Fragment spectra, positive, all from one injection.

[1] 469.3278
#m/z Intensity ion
102.0549 0.05 C4H8NO2+
109.1013 0.10 C8H13+
113.0597 0.08 C6H9O2+
118.0864 0.81 C5H12NO2+
123.0418 0.05
123.0804 0.08 C8H11O+
123.1169 0.05 C9H15+
130.0501 0.89 C5H8NO3+
132.1019 0.08 C6H14NO2+
138.0914 0.09 C8H12NO+
156.1022 0.13 C8H14NO2+
183.1130 0.14 C9H15N2O2+
184.0971 1.00 C9H14NO3+
198.1127 0.13 C10H16NO3+
201.1233 0.04
223.2059 0.08 C15H27O+
229.1187 0.48 C10H17N2O4+
230.1024 0.17 C10H16NO5+
240.2324 0.05 C15H30NO+
243.1339 0.05 C11H19N2O4+
247.1293 0.85 C10H19N2O5+
248.1322 0.05
261.1447 0.09 C11H21N2O5+
306.2437 0.07 C19H32NO2+ (C6H13NO4 lost)
324.2538 0.07 C19H34NO3+ (C6H11NO3 lost)
352.2484 0.09 C20H34NO4+ (C5H11NO2 lost)
405.3124 0.05 C24H41N2O3+ (CH2O2 + H2O lost)
423.3217 0.13 C24H43N2O4+ (CH2O2 lost)
Which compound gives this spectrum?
Ion C25H45N2O6+, likely [M+H]+ of C25H44N2O6; structure open. Class: Carboxylic acids and derivatives. Confidence 0.92. It comes off at 339 s.

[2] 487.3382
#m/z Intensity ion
102.0551 0.04 C4H8NO2+
118.0864 0.56 C5H12NO2+
123.0805 0.03
130.0501 0.58 C5H8NO3+
138.0918 0.04
156.1021 0.10 C8H14NO2+
183.1130 0.12 C9H15N2O2+
184.0971 0.88 C9H14NO3+
185.1004 0.04
201.1234 0.04
209.0786 0.04
223.2060 0.08 C15H27O+
229.1186 0.58 C10H17N2O4+
230.1029 0.11 C10H16NO5+
230.1216 0.04
240.2329 0.07 C15H30NO+
247.1292 1.00 C10H19N2O5+
248.1329 0.06
306.2429 0.05 C19H32NO2+ (C6H15NO5 lost)
324.2541 0.06 C19H34NO3+ (C6H13NO4 lost)
352.2488 0.22 C20H34NO4+ (C5H13NO3 lost)
353.2524 0.04
405.3121 0.10 C24H41N2O3+ (CH6O4 lost)
423.3223 0.32 C24H43N2O4+ (CH2O2 + H2O lost)
424.3252 0.04
451.3174 0.12 C25H43N2O5+ (2 H2O lost)
469.3280 0.27 C25H45N2O6+ (H2O lost)
470.3320 0.05
What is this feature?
Ion C25H47N2O7+, likely [M+H]+ of C25H46N2O7; structure open. Class: Carboxylic acids and derivatives. Confidence 0.99. It comes off at 340 s.
Candidates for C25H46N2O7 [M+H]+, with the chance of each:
  CCCCCCCCCCCCC(O)CC(=O)NC(CCC(=O)NC(C(=O)O)C(C)C)C(=O)O (in silico): 13%
  other: 87%

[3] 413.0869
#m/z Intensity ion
111.0806 0.06
113.0596 0.08 C6H9O2+
123.0418 0.15
123.0804 0.12
131.0703 0.08
209.0786 0.15
223.0946 0.09
257.0808 0.08 C15H13O4+ (C6H4O5 lost)
283.0604 0.29 C16H11O5+ (C5H6O4 lost)
283.1157 0.08
285.0762 0.69 C16H13O5+ (C5H4O4 lost)
286.0799 0.08
295.0609 0.16 C17H11O5+ (C4H6O4 lost)
299.0914 0.14 C17H15O5+ (C4H2O4 lost)
301.0709 0.10 C16H13O6+ (C5H4O3 lost)
311.0917 0.07 C18H15O5+ (C3H2O4 lost)
313.0712 0.09 C17H13O6+ (C4H4O3 lost)
335.0548 0.07 C19H11O6+ (C2H6O3 lost)
339.0870 0.33 C19H15O6+ (C2H2O3 lost)
352.0583 0.27 C19H12O7+•
353.0663 0.21 C19H13O7+ (C2H4O2 lost)
363.0506 0.11 C20H11O7+ (CH6O2 lost)
367.0819 1.00 C20H15O7+ (CH2O2 lost)
367.2379 0.06
368.0858 0.12
381.0610 0.19 C20H13O8+ (CH4O lost)
395.0771 0.26 C21H15O8+ (H2O lost)
413.0873 0.91 C21H17O9+ (precursor)
What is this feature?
Ion C21H17O9+, likely [M+H]+ of C21H16O9; structure open. Confidence 0.97. It comes off at 346 s.

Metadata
Species: Streptomyces sp.
Instrument: Q Exactive
Sample metadata: medium: ISP-2 agar; material: culture extract; method: C18 reversed phase, positive mode DDA, Q Exactive; extract: methanol; time: 14 days
Dataset: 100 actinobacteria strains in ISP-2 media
